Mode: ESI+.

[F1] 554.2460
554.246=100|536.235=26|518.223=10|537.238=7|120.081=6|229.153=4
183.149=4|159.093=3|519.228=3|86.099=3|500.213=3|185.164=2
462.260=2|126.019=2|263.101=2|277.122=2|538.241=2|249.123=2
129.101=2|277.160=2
Level 4: C27H34FN7O3P+. tR 239 s.

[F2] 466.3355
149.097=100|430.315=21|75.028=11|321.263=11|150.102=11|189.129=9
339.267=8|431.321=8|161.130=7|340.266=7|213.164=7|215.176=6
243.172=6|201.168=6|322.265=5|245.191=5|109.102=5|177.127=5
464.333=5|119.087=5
Likely formula C27H47NO3S ([M+H]+, ion C27H48NO3S+). Class: Steroids and steroid derivatives. Confidence 0.93. tR 372 s.
Chance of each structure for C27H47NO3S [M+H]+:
CSCCNC(=O)CCC(C)C1CCC2C3CCC4CC(O)CCC4(C)C3CC(O)C12C, p=0.47
CSCCNC(=O)CCC(C)C1CCC2C3C(O)CC4CC(O)CCC4(C)C3CCC12C, p=0.10
CSCCNC(=O)CCC(C)C1CCC2C3CC(O)C4CC(O)CCC4(C)C3CCC12C (in silico), p=0.05
none of these, p=0.38

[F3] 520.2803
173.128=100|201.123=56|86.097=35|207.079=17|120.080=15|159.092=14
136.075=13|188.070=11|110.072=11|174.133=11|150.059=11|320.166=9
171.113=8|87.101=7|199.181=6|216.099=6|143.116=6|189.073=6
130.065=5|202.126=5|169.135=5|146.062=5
Fragment formulas: 201.123 C9H17N2O3+, 173.128 C8H17N2O2+, 120.080 C8H10N+, 86.097 C5H12N+. Likely formula C22H41N5O7S ([M+H]+, ion C22H42N5O7S+). Class: Polypeptides. Confidence 0.92. tR 203 s.

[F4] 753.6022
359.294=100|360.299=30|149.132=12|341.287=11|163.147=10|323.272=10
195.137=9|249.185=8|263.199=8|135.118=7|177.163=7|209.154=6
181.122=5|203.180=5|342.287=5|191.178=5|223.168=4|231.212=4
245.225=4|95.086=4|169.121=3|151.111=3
Assigned ions: 359.294 C24H39O2+, 163.147 C12H19+, 149.132 C11H17+. Ion formula C48H81O6+; adduct and structure open. Class: Steroids and steroid derivatives. Confidence 1.00. tR 417 s.

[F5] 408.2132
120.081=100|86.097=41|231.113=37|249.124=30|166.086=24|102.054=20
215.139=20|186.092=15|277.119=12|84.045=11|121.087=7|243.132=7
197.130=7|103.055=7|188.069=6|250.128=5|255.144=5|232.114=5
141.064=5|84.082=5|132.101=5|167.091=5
Likely formula C20H29N3O6 ([M+H]+, ion C20H30N3O6+). Class: Polypeptides. Confidence 0.98. tR 197 s.
Chance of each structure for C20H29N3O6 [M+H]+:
Glu-Phe-Leu, CC(C)CC(NC(=O)C(Cc1ccccc1)NC(=O)C(N)CCC(=O)O)C(=O)O, p=0.46
Glu-Phe-Ile, CCC(C)C(NC(=O)C(Cc1ccccc1)NC(=O)C(N)CCC(=O)O)C(=O)O, p=0.13
none of these, p=0.41

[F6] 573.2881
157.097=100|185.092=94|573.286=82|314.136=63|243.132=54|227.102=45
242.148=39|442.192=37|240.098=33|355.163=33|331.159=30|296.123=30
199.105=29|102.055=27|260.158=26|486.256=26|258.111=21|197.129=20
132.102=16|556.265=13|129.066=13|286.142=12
Main product ions: 227.102 C10H15N2O4+, 185.092 C8H13N2O3+, 157.097 C7H13N2O2+. Likely formula C24H40N6O10 ([M+H]+, ion C24H41N6O10+). Class: Polypeptides. Confidence 0.98. tR 141 s.
Chance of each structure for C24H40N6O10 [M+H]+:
CC(C)CC(NC(=O)C(CCC(N)=O)NC(=O)C(CCC(=O)O)NC(=O)C1CCCN1C(=O)C(N)CO)C(=O)O (in silico), p=0.11
CCC(C)C(NC(=O)C(CCC(N)=O)NC(=O)C(CCC(=O)O)NC(=O)C1CCCN1C(=O)C(N)CO)C(=O)O (in silico), p=0.03
none of these, p=0.86

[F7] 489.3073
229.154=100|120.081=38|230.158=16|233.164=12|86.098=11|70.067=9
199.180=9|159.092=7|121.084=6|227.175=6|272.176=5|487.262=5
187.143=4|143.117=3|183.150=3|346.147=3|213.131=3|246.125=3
Peaks explained: 233.164 C14H21N2O+, 229.154 C11H21N2O3+, 227.175 C12H23N2O2+, 199.180 C11H23N2O+, 159.092 C10H11N2+, 120.081 C8H10N+. Likely formula C26H40N4O5 ([M+H]+, ion C26H41N4O5+). Confidence 0.94. tR 232 s.
Chance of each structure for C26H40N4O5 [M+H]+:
CCC(C)C(NC(=O)C1CCCN1C(=O)C(NC(=O)C(N)Cc1ccccc1)C(C)CC)C(=O)O (in silico), p=0.07
CCC(C)C(NC(=O)C1CCCN1C(=O)C(CC(C)C)NC(=O)C(N)Cc1ccccc1)C(=O)O (in silico), p=0.05
CCC(C)C(NC(=O)C(N)Cc1ccccc1)C(=O)N1CCCC1C(=O)NC(CC(C)C)C(=O)O (in silico), p=0.04
none of these, p=0.84

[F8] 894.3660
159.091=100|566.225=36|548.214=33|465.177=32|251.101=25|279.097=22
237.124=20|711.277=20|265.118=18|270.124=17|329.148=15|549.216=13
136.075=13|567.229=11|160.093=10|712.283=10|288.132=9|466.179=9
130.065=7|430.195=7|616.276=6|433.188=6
Likely formula C46H51N7O12 ([M+H]+, ion C46H52N7O12+). Class: Polypeptides. Confidence 0.98. tR 244 s.
Chance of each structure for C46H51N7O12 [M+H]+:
CC(O)C(NC(=O)C(Cc1c[nH]c2ccccc12)NC(=O)C(Cc1ccc(O)cc1)NC(=O)C(N)CC(=O)O)C(=O)NC(Cc1ccc(O)cc1)C(=O)NC(Cc1ccccc1)C(=O)O (in silico), p=0.21
none of these, p=0.79

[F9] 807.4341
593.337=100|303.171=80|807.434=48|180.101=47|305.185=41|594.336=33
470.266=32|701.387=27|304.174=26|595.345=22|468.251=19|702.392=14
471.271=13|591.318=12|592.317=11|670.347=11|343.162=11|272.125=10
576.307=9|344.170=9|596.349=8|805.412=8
No annotation. tR 315 s.

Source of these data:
Organism or sample type: Mus musculus
Instrument: impact
This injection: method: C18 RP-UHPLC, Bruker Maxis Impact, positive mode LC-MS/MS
